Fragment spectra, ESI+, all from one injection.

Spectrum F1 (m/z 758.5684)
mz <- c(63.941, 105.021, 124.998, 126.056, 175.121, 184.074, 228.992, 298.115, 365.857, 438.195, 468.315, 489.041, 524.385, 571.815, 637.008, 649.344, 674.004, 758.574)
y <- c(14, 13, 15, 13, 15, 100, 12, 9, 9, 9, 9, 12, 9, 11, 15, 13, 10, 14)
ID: [M+H]+ of PC 34:2, C42H80NO8P (rule-based lipid annotation). Retention time: 6.3 min.

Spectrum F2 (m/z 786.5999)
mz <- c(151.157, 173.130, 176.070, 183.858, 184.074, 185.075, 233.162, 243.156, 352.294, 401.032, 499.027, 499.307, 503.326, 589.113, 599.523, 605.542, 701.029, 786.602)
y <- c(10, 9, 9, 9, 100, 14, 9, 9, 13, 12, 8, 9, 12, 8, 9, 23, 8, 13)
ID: Lipid: PC 36:2 (C44H84NO8P, [M+H]+). Sum composition; the individual chains are not resolved. Retention time: 6.5 min.

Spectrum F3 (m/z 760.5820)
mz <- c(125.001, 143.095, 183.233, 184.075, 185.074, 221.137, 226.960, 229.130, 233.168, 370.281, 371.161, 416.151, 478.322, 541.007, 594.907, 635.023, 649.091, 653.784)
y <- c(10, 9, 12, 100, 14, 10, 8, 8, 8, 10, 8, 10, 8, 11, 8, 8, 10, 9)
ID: Lipid: PC 34:1 (C42H82NO8P, [M+H]+). Only the total of carbons and double bonds is known. Retention time: 6.6 min.

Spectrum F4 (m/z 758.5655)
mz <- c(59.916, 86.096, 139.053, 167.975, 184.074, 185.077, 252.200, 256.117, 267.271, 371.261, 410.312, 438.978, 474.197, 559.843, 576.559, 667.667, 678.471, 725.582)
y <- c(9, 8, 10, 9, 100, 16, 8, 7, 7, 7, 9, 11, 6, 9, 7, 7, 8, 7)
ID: Level 3: PC 34:2 | C42H80NO8P | [M+H]+. Retention time: 6.7 min.

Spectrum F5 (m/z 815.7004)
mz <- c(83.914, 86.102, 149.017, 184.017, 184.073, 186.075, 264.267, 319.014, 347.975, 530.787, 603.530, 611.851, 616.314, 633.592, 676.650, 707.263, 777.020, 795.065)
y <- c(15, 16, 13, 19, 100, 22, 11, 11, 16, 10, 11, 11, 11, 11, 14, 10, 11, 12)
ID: Fragments are those of a sphingomyelin. Mass fits SM 42:1;O2, C47H95N2O6P, as [M+H]+. Retention time: 6.7 min.

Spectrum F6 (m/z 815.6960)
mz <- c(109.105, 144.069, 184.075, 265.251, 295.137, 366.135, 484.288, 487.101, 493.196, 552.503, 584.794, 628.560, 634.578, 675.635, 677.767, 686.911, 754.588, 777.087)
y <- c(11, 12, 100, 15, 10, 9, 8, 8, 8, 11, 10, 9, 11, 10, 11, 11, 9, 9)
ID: [M+H]+ of SM 42:1;O2, C47H95N2O6P (rule-based lipid annotation). Retention time: 7.3 min.

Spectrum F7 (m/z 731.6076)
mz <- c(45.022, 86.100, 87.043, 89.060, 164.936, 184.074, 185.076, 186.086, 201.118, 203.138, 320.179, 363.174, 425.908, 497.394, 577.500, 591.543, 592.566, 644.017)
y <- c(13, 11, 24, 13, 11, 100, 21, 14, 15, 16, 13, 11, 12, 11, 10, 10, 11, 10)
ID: Lipid: SM 36:1;O2 (C41H83N2O6P, [M+H]+). Retention time: 7.4 min.

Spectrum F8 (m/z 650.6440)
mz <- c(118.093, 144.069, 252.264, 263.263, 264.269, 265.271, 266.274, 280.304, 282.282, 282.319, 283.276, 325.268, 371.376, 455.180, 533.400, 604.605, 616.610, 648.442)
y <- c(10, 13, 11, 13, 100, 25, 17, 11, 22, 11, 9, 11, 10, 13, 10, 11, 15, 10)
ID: Cer 18:1;O2/24:0, C42H83NO3, [M+H]+; ceramide by its class-specific fragments. Retention time: 9.4 min.

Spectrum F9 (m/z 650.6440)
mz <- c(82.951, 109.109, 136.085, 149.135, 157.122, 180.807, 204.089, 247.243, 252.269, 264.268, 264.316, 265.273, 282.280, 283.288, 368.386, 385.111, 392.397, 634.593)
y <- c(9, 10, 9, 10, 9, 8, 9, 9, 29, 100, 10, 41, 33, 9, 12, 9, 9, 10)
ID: [M+H]+ of Cer 18:1;O2/24:0, C42H83NO3 (rule-based lipid annotation). Retention time: 10.0 min.

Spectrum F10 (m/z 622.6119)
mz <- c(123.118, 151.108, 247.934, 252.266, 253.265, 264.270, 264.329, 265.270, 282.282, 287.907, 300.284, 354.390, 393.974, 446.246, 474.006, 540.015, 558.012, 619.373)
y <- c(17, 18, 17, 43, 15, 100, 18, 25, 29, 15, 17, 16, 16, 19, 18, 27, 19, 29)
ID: Head-group and chain ions give ceramide: Cer 18:1;O2/22:0, C40H79NO3, [M+H]+. Retention time: 10.0 min.

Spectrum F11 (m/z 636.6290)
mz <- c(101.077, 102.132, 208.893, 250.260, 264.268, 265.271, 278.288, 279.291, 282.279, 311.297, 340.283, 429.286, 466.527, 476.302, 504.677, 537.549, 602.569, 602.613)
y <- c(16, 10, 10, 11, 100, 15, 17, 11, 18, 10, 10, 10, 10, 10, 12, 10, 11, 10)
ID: [M+H]+ of Cer 18:1;O2/23:0, C41H81NO3 (rule-based lipid annotation). Retention time: 10.6 min.

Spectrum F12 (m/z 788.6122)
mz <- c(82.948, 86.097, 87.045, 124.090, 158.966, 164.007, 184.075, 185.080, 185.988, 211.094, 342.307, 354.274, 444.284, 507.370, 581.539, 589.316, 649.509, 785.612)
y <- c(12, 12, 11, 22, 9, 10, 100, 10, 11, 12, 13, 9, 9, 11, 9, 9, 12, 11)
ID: phosphatidylcholine; PC 36:1; C44H86NO8P; [M+H]+. Retention time: 12.7 min.

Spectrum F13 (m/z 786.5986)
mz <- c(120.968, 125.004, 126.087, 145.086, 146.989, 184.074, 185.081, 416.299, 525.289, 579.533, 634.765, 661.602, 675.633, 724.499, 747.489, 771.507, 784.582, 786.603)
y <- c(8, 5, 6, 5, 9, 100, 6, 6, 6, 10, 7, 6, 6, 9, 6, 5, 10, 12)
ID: PC 36:2, C44H84NO8P, [M+H]+; phosphatidylcholine by its class-specific fragments. Retention time: 13.1 min.

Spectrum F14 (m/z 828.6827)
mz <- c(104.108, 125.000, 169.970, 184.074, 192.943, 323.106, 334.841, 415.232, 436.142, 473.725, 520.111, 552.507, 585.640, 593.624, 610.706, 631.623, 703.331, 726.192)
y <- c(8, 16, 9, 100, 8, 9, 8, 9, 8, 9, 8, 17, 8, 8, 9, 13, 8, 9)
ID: Lipid: PC O-40:2 (C48H94NO7P, [M+H]+). Retention time: 13.4 min.

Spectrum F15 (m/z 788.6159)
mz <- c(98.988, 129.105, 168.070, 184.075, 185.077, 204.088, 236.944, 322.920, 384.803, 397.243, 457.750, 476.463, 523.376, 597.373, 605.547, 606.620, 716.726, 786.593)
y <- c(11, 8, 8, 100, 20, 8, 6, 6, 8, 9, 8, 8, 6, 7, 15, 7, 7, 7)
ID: phosphatidylcholine; PC 36:1; C44H86NO8P; [M+H]+. Retention time: 13.4 min.

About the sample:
Acquired on: maXis
This injection: run type: blank
Data set: CF Strains ASM Media
